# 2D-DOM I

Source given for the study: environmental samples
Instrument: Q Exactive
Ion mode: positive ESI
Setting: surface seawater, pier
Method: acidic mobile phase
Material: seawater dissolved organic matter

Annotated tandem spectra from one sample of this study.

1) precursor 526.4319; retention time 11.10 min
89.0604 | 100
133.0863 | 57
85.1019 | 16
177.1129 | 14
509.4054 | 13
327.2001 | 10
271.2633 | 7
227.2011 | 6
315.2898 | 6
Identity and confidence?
Ion C27H60NO8+, likely [M+NH4]+ of C27H56O8; structure open. Class: Organooxygen compounds. Estimated probability 0.95.
Assigned peaks: 85.1019 C6H13+ | 227.2011 C14H27O2+ | 271.2633 C17H35O2+ | 509.4054 C27H57O8+ (NH3 lost)
Possible structures for C27H56O8 [M+NH4]+ (probability): CCCCCCCCCCCCCOCCOCCOCCOCCOCCOCCOCCO, p=0.19 | CCCCCCCCCCCC(C)OCCOCCOCCOCCOCCOCCOCCO (in silico), p=0.10 | something else, p=0.71

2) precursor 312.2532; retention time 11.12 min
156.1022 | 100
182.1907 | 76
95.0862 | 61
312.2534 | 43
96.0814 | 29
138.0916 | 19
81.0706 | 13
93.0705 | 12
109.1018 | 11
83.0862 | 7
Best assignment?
Best ion formula, uncertain: C18H34NO3+. Estimated probability 0.81.
Assigned peaks: 81.0706 C6H9+ | 83.0862 C6H11+ | 93.0705 C7H9+ | 95.0862 C7H11+ | 96.0814 C6H10N+ | 109.1018 C8H13+ | 138.0916 C8H12NO+ | 156.1022 C8H14NO2+ | 182.1907 C12H24N+ | 312.2534 C18H34NO3+ precursor

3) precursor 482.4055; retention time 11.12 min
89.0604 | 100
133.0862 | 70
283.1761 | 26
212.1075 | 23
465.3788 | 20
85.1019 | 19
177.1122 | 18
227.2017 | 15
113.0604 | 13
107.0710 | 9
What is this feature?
Ion C25H56NO7+, likely [M+NH4]+ of C25H52O7; structure open. Class: Organooxygen compounds. Estimated probability 0.96.
Assigned peaks: 85.1019 C6H13+ | 107.0710 C4H11O3+ | 113.0604 C6H9O2+ | 227.2017 C14H27O2+ | 283.1761 C12H27O7+ | 465.3788 C25H53O7+ (NH3 lost)
Possible structures for C25H52O7 [M+NH4]+ (probability): CCCCCCCCCCCCCOCCOCCOCCOCCOCCOCCO, p=0.30 | CC(C)CCCCCCCCCCOCCOCCOCCOCCOCCOCCO, p=0.12 | something else, p=0.58

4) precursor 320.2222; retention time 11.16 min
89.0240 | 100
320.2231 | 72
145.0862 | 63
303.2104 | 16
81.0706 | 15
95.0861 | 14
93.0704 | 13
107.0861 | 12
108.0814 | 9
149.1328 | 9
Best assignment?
Composition C19H30NO3+; not identified further. Estimated probability 0.99.
Assigned peaks: 81.0706 C6H9+ | 89.0240 C3H5O3+ | 93.0704 C7H9+ | 95.0861 C7H11+ | 107.0861 C8H11+ | 108.0814 C7H10N+ | 145.0862 C7H13O3+ | 149.1328 C11H17+ | 320.2231 C19H30NO3+ precursor

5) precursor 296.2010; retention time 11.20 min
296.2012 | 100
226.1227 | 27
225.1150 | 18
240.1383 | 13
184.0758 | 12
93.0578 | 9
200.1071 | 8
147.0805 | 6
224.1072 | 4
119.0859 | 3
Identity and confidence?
Level 4: C20H26NO+.
Assigned peaks: 93.0578 C6H7N+• | 119.0859 C9H11+ | 147.0805 C10H11O+ | 184.0758 C12H10NO+ | 200.1071 C13H14NO+ (C7H12 lost) | 224.1072 C15H14NO+ (C5H12 lost) | 225.1150 C15H15NO+• | 226.1227 C15H16NO+ (C5H10 lost) | 240.1383 C16H18NO+ (C4H8 lost) | 296.2012 C20H26NO+ precursor

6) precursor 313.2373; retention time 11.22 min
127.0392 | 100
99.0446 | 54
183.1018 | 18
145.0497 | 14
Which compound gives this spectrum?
Ion C18H33O4+, likely [M+H]+ of C18H32O4; structure open. Class: Fatty Acyls. Estimated probability 0.94.
Assigned peaks: 99.0446 C5H7O2+ | 127.0392 C6H7O3+ | 145.0497 C6H9O4+ | 183.1018 C10H15O3+

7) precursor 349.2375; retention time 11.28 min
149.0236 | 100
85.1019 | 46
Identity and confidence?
Composition C21H33O4+; not identified further. Class: Benzene and substituted derivatives. Estimated probability 1.00.
Assigned peaks: 85.1019 C6H13+ | 149.0236 C8H5O3+

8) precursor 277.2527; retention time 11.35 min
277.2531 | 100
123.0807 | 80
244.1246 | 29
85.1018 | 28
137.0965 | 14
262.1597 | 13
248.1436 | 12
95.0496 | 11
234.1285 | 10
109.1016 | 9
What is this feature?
Composition C19H33O+; not identified further. Estimated probability 0.99.
Assigned peaks: 85.1018 C6H13+ | 95.0496 C6H7O+ | 109.1016 C8H13+ | 123.0807 C8H11O+ | 137.0965 C9H13O+ | 277.2531 C19H33O+ precursor

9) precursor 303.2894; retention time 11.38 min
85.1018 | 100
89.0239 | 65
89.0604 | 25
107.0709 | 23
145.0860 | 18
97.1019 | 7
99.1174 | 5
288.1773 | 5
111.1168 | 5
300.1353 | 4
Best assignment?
Best ion formula, uncertain: C18H39O3+. Estimated probability 0.85.
Assigned peaks: 85.1018 C6H13+ | 97.1019 C7H13+ | 99.1174 C7H15+ | 107.0709 C4H11O3+ | 111.1168 C8H15+
Possible structures for C18H38O3 [M+H]+ (probability): 2-(2-tetradecoxyethoxy)ethanol, CCCCCCCCCCCCCCOCCOCCO, p=0.10 | 1-(trioxidanyl)octadecane, CCCCCCCCCCCCCCCCCCOOO, p=0.06 | something else, p=0.84

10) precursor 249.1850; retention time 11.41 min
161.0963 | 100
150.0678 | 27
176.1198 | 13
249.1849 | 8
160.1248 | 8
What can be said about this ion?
Composition C16H25O2+; not identified further. May be an in-source fragment. Estimated probability 0.96.
Assigned peaks: 150.0678 C9H10O2+• | 161.0963 C11H13O+ (C5H12O lost) | 176.1198 C12H16O+• | 249.1849 C16H25O2+ precursor

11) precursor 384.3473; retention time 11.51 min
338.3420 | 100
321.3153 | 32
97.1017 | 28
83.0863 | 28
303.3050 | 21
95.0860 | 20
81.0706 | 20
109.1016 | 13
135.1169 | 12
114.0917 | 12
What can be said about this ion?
Ion C23H46NO3+, likely [M+H]+ of C23H45NO3; structure open. Estimated probability 0.98.
Assigned peaks: 81.0706 C6H9+ | 83.0863 C6H11+ | 95.0860 C7H11+ | 97.1017 C7H13+ | 109.1016 C8H13+ | 114.0917 C6H12NO+ | 135.1169 C10H15+ | 303.3050 C22H39+ (CH7NO3 lost) | 321.3153 C22H41O+ (CH5NO2 lost) | 338.3420 C22H44NO+ (CH2O2 lost)
Possible structures for C23H45NO3 [M+H]+ (probability): 23-amino-23-oxotricosanoic acid, NC(=O)CCCCCCCCCCCCCCCCCCCCCC(=O)O, p=0.14 | something else, p=0.86

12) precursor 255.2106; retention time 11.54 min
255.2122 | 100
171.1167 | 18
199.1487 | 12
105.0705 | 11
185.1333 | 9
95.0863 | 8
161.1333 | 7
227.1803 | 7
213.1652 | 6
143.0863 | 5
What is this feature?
Composition C19H27+; not identified further. Estimated probability 1.00.
Assigned peaks: 95.0863 C7H11+ | 105.0705 C8H9+ | 143.0863 C11H11+ | 161.1333 C12H17+ (C7H10 lost) | 171.1167 C13H15+ (C6H12 lost) | 185.1333 C14H17+ (C5H10 lost) | 199.1487 C15H19+ (C4H8 lost) | 213.1652 C16H21+ (C3H6 lost) | 227.1803 C17H23+ (C2H4 lost) | 255.2122 C19H27+ precursor

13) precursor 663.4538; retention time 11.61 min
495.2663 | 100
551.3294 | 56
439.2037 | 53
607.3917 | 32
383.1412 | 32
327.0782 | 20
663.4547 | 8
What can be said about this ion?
Tris(2,4-di-tert-butylphenyl)phosphate, C42H63O4P, [M+H]+, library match (level 2). SMILES CC(C)(C)c1ccc(OP(=O)(Oc2ccc(C(C)(C)C)cc2C(C)(C)C)Oc2ccc(C(C)(C)C)cc2C(C)(C)C)c(C(C)(C)C)c1. (Organic acids and derivatives > Organic phosphoric acids and derivatives).
Assigned peaks: 383.1412 C22H24O4P+ | 439.2037 C26H32O4P+ | 495.2663 C30H40O4P+ | 551.3294 C34H48O4P+ | 607.3917 C38H56O4P+ (C4H8 lost) | 663.4547 C42H64O4P+ precursor

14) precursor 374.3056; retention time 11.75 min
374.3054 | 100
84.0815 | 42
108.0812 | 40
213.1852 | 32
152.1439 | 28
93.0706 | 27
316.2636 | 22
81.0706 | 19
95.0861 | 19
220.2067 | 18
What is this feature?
Composition C24H40NO2+; not identified further. Estimated probability 0.98.
Assigned peaks: 81.0706 C6H9+ | 84.0815 C5H10N+ | 93.0706 C7H9+ | 95.0861 C7H11+ | 108.0812 C7H10N+ | 152.1439 C10H18N+ | 213.1852 C13H25O2+ | 220.2067 C15H26N+ | 316.2636 C21H34NO+ (C3H6O lost) | 374.3054 C24H40NO2+ precursor

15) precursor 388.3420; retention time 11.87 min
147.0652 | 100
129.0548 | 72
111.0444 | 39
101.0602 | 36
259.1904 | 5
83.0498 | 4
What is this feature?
Composition C22H46NO4+; not identified further. Class: Fatty Acyls. Estimated probability 1.00.
Assigned peaks: 83.0498 C5H7O+ | 101.0602 C5H9O2+ | 111.0444 C6H7O2+ | 129.0548 C6H9O3+ | 147.0652 C6H11O4+ | 259.1904 C14H27O4+

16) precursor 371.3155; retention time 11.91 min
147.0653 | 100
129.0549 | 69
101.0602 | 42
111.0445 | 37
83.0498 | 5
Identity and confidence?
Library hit: Di(2-ethylhexyl) adipate; C22H42O4; [M+H]+; CCCCC(CC)COC(=O)CCCCC(=O)OCC(CC)CCCC. Belongs to Lipids and lipid-like molecules > Fatty Acyls.
Assigned peaks: 101.0602 C5H9O2+ | 111.0445 C6H7O2+ | 129.0549 C6H9O3+ | 147.0653 C6H11O4+

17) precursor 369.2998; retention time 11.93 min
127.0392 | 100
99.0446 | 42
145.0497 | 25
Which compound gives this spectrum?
Ion C22H41O4+, likely [M+H]+ of C22H40O4; structure open. Class: Fatty Acyls. Estimated probability 0.97.
Assigned peaks: 99.0446 C5H7O2+ | 127.0392 C6H7O3+ | 145.0497 C6H9O4+

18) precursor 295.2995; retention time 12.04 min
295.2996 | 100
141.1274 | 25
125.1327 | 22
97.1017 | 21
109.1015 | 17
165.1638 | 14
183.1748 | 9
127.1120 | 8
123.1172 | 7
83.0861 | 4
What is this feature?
Composition C20H39O+; not identified further. Estimated probability 0.92.
Assigned peaks: 83.0861 C6H11+ | 97.1017 C7H13+ | 109.1015 C8H13+ | 123.1172 C9H15+ | 125.1327 C9H17+ | 127.1120 C8H15O+ | 141.1274 C9H17O+ | 165.1638 C12H21+ | 183.1748 C12H23O+ | 295.2996 C20H39O+ precursor

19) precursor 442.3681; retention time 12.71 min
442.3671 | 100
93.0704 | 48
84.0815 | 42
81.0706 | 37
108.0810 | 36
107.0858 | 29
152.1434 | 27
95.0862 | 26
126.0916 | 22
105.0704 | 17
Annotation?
Composition C29H48NO2+; not identified further. Estimated probability 0.99.
Assigned peaks: 81.0706 C6H9+ | 84.0815 C5H10N+ | 93.0704 C7H9+ | 95.0862 C7H11+ | 105.0704 C8H9+ | 107.0858 C8H11+ | 108.0810 C7H10N+ | 126.0916 C7H12NO+ | 152.1434 C10H18N+ | 442.3671 C29H48NO2+ precursor

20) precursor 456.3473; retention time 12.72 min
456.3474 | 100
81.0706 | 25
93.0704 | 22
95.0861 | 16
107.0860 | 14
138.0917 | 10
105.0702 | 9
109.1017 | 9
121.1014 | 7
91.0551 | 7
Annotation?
Composition C29H46NO3+; not identified further. Estimated probability 1.00.
Assigned peaks: 81.0706 C6H9+ | 91.0551 C7H7+ | 93.0704 C7H9+ | 95.0861 C7H11+ | 105.0702 C8H9+ | 107.0860 C8H11+ | 109.1017 C8H13+ | 121.1014 C9H13+ | 138.0917 C8H12NO+ | 456.3474 C29H46NO3+ precursor

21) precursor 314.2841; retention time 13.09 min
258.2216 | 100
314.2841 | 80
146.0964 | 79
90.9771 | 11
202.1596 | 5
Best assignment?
Composition C22H36N+; not identified further. Estimated probability 0.99.
Assigned peaks: 146.0964 C10H12N+ | 202.1596 C14H20N+ | 258.2216 C18H28N+ (C4H8 lost) | 314.2841 C22H36N+ precursor

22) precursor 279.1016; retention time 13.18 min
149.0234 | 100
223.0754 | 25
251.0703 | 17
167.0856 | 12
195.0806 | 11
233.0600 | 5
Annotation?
Composition C18H15O3+; not identified further. Estimated probability 0.95.
Assigned peaks: 149.0234 C8H5O3+ | 167.0856 C13H11+ | 195.0806 C14H11O+ (C4H4O2 lost) | 223.0754 C15H11O2+ (C3H4O lost) | 233.0600 C16H9O2+ (C2H6O lost) | 251.0703 C16H11O3+ (C2H4 lost)

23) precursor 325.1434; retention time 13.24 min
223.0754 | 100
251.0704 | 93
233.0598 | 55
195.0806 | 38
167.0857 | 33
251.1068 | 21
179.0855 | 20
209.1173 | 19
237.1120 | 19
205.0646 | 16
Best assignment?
Composition C20H21O4+; not identified further. Estimated probability 0.99.
Assigned peaks: 167.0857 C13H11+ | 179.0855 C14H11+ | 195.0806 C14H11O+ | 205.0646 C15H9O+ | 209.1173 C12H17O3+ | 223.0754 C15H11O2+ | 237.1120 C13H17O4+ (C7H4 lost) | 251.0704 C16H11O3+ (C4H10O lost) | 251.1068 C17H15O2+ (C3H6O2 lost)
